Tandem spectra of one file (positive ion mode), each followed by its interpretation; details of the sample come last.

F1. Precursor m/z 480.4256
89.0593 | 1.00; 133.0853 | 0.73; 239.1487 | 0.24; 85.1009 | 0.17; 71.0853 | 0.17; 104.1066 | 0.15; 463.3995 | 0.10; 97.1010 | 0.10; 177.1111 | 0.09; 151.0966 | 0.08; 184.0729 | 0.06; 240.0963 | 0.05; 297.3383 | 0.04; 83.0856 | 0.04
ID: Likely formula C26H54O6 ([M+NH4]+, ion C26H58NO6+). Likely class: Organooxygen compounds. RT = 18.7 min.
Chance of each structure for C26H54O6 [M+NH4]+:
  48% 2-[2-[2-[2-(2-hexadecoxyethoxy)ethoxy]ethoxy]ethoxy]ethanol, CCCCCCCCCCCCCCCCOCCOCCOCCOCCOCCO
  52% none of these
Annotated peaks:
  71.0853 C5H11+
  83.0856 C6H11+
  85.1009 C6H13+
  97.1010 C7H13+
  151.0966 C6H15O4+
  239.1487 C10H23O6+
  463.3995 C26H55O6+

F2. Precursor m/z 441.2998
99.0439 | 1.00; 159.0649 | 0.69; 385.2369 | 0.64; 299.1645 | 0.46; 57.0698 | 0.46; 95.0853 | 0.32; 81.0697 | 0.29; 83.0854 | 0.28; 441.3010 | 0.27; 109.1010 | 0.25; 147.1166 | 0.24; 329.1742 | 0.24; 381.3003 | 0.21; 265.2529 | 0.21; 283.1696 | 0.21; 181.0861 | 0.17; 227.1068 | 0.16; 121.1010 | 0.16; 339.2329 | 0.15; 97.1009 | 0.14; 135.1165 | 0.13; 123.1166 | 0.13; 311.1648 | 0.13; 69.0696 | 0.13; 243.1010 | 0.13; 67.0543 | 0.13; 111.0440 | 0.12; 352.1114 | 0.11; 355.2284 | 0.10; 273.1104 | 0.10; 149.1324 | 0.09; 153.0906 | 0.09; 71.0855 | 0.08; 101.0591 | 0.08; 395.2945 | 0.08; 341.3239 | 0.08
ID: Best ion formula, uncertain: C28H41O4+. RT = 18.8 min.
Annotated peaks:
  57.0698 C4H9+
  67.0543 C5H7+
  69.0696 C5H9+
  71.0855 C5H11+
  81.0697 C6H9+
  83.0854 C6H11+
  95.0853 C7H11+
  97.1009 C7H13+
  99.0439 C5H7O2+
  101.0591 C5H9O2+
  109.1010 C8H13+
  111.0440 C6H7O2+
  121.1010 C9H13+
  123.1166 C9H15+
  135.1165 C10H15+
  147.1166 C11H15+
  149.1324 C11H17+
  153.0906 C9H13O2+
  159.0649 C7H11O4+
  181.0861 C10H13O3+
  227.1068 C15H15O2+
  243.1010 C15H15O3+
  273.1104 C16H17O4+
  329.1742 C20H25O4+
  385.2369 C24H33O4+
  395.2945 C27H39O2+
  441.3010 C28H41O4+ (precursor)

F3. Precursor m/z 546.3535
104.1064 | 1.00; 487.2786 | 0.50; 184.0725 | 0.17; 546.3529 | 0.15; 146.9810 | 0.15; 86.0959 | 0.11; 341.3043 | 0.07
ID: C26H54NO7P, seen as [M+Na]+: LPC 18:0. (lysophosphatidylcholine). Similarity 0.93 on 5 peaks. RT = 18.7 min.
Annotated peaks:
  86.0959 C5H12N+
  104.1064 C5H14NO+
  146.9810 C2H5NaO4P+
  341.3043 C21H41O3+
  487.2786 C23H45NaO7P+
  546.3529 C26H54NNaO7P+ (precursor)

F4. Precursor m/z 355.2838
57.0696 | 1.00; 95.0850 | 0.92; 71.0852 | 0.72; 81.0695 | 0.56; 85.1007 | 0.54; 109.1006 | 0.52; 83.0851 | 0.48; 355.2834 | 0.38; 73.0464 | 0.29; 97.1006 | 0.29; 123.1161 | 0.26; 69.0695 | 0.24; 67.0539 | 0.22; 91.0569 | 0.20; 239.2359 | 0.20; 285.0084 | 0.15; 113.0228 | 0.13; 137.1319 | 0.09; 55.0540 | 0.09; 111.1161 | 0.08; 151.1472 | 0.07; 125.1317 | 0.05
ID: Composition C21H39O4+; not identified further. RT = 18.8 min.
Annotated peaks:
  55.0540 C4H7+
  57.0696 C4H9+
  67.0539 C5H7+
  69.0695 C5H9+
  71.0852 C5H11+
  81.0695 C6H9+
  83.0851 C6H11+
  85.1007 C6H13+
  95.0850 C7H11+
  97.1006 C7H13+
  109.1006 C8H13+
  111.1161 C8H15+
  113.0228 C5H5O3+
  123.1161 C9H15+
  125.1317 C9H17+
  137.1319 C10H17+
  151.1472 C11H19+
  239.2359 C16H31O+
  355.2834 C21H39O4+ (precursor)

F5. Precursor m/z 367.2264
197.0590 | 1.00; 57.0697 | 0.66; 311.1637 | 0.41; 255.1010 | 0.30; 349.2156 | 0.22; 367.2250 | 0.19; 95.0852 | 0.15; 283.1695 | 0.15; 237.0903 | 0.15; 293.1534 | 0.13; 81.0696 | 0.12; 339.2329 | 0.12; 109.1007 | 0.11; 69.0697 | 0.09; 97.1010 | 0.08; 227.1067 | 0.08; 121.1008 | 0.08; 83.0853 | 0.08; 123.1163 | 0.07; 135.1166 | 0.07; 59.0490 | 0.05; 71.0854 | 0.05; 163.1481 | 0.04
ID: Composition C24H31O3+; not identified further. RT = 18.8 min.
Annotated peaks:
  57.0697 C4H9+
  59.0490 C3H7O+
  69.0697 C5H9+
  71.0854 C5H11+
  81.0696 C6H9+
  83.0853 C6H11+
  95.0852 C7H11+
  97.1010 C7H13+
  109.1007 C8H13+
  121.1008 C9H13+
  123.1163 C9H15+
  135.1166 C10H15+
  163.1481 C12H19+
  197.0590 C13H9O2+
  227.1067 C15H15O2+
  237.0903 C16H13O2+
  255.1010 C16H15O3+
  283.1695 C19H23O2+
  293.1534 C20H21O2+
  311.1637 C20H23O3+
  349.2156 C24H29O2+
  367.2250 C24H31O3+ (precursor)

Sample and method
Sample origin: Homo sapiens
MS platform: Orbitrap Eclipse
Material: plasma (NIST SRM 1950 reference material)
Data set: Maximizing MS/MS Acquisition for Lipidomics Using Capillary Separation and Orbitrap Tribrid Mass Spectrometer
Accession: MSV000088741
